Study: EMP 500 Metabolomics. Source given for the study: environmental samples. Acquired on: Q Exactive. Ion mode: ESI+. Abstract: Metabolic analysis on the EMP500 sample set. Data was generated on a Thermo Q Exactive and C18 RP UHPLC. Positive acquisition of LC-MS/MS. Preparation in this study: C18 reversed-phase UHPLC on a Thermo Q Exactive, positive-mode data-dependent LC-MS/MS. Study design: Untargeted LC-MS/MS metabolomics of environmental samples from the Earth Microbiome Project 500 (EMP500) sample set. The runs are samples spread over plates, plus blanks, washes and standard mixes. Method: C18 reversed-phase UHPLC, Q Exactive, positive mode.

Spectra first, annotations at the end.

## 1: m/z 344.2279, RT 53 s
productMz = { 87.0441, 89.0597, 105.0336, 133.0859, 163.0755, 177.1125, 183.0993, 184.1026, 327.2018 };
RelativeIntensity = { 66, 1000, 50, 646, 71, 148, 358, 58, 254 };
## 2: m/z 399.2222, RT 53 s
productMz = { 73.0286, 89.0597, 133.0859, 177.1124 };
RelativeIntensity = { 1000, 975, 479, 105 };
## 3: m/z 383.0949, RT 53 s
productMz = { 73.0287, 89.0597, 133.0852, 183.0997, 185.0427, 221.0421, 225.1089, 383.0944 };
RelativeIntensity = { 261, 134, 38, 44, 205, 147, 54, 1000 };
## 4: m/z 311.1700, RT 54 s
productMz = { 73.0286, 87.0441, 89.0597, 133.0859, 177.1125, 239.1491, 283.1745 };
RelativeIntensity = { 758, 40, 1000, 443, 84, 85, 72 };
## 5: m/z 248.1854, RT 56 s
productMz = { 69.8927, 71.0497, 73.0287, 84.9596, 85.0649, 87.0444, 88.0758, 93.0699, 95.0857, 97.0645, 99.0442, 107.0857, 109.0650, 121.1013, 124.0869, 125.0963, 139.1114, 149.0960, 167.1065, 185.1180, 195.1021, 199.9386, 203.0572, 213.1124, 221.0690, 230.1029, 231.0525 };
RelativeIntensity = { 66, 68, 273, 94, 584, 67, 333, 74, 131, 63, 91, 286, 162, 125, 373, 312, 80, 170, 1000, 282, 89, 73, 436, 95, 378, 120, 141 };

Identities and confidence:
1 (344.2279): C14H30O8, seen as [M+NH4]+; assigned to heptaethylene glycol, OCCOCCOCCOCCOCCOCCOCCO. Class: Organooxygen compounds.
Structure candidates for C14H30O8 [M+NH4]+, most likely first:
- heptaethylene glycol, OCCOCCOCCOCCOCCOCCOCCO, p=0.93
- not listed, p=0.07
Peak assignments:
- 327.2018 C14H31O8+ loss of NH3
- 177.1125 C8H17O4+
- 163.0755 C10H11O2+
- 133.0859 C6H13O3+
- 105.0336 C7H5O+
- 89.0597 C4H9O2+
- 87.0441 C4H7O2+
2 (399.2222): Ion C17H35O10+, likely [M+H]+ of C17H34O10; structure open.
Structure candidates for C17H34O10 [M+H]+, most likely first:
- O=COCCOCCOCCOCCOCCOCCOCCOCCO (in silico), p=0.17
- O=C(O)CCOCCOCCOCCOCCOCCOCCOCCO, p=0.15
- not listed, p=0.68
Peak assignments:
- 177.1124 C8H17O4+
- 133.0859 C6H13O3+
- 89.0597 C4H9O2+
- 73.0286 C3H5O2+
3 (383.0949): Ion C15H20NaO10+, likely [M+Na]+ of C15H20O10; structure open.
Structure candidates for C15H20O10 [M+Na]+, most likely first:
- Benzoic acid + 1O, 2MeO, O-Hex, COc1cc(C(=O)OC2OC(CO)C(O)C(O)C2O)cc(OC)c1O, p=0.04
- Glucosyringic acid, COc1cc(C(=O)O)cc(OC)c1OC1OC(CO)C(O)C(O)C1O, p=0.04
- COc1cc(C(=O)OC2OC(CO)C(O)C(O)C2O)cc(O)c1OC, p=0.03
- not listed, p=0.89
Peak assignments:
- 383.0944 precursor
- 221.0421 C9H10NaO5+
- 185.0427 C6H10NaO5+
- 183.0997 C8H16NaO3+
- 133.0852 C6H13O3+
- 89.0597 C4H9O2+
- 73.0287 C3H5O2+
4 (311.1700): Ion C13H27O8+, likely [M+H]+ of C13H26O8; structure open. Class: Carboxylic acids and derivatives.
Structure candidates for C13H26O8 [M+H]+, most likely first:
- O=COCCOCCOCCOCCOCCOCCO, p=0.58
- O=C(O)CCOCCOCCOCCOCCOCCO, p=0.03
- not listed, p=0.39
Peak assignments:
- 283.1745 C12H27O7+ loss of CO
- 239.1491 C10H23O6+ loss of C3H4O2
- 177.1125 C8H17O4+
- 133.0859 C6H13O3+
- 89.0597 C4H9O2+
- 87.0441 C4H7O2+
- 73.0286 C3H5O2+
5 (248.1854): The ion is C12H26NO4+.
Peak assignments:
- 185.1180 C10H17O3+ loss of C2H9NO
- 167.1065 C10H15O2+ loss of C2H11NO2
- 149.0960 C10H13O+ loss of C2H13NO3
- 139.1114 C9H15O+
- 125.0963 C8H13O+
- 121.1013 C9H13+
- 109.0650 C7H9O+
- 107.0857 C8H11+
- 99.0442 C5H7O2+
- 97.0645 C6H9O+
- 95.0857 C7H11+
- 93.0699 C7H9+
- 87.0444 C4H7O2+
- 85.0649 C5H9O+
- 73.0287 C3H5O2+
- 71.0497 C4H7O+
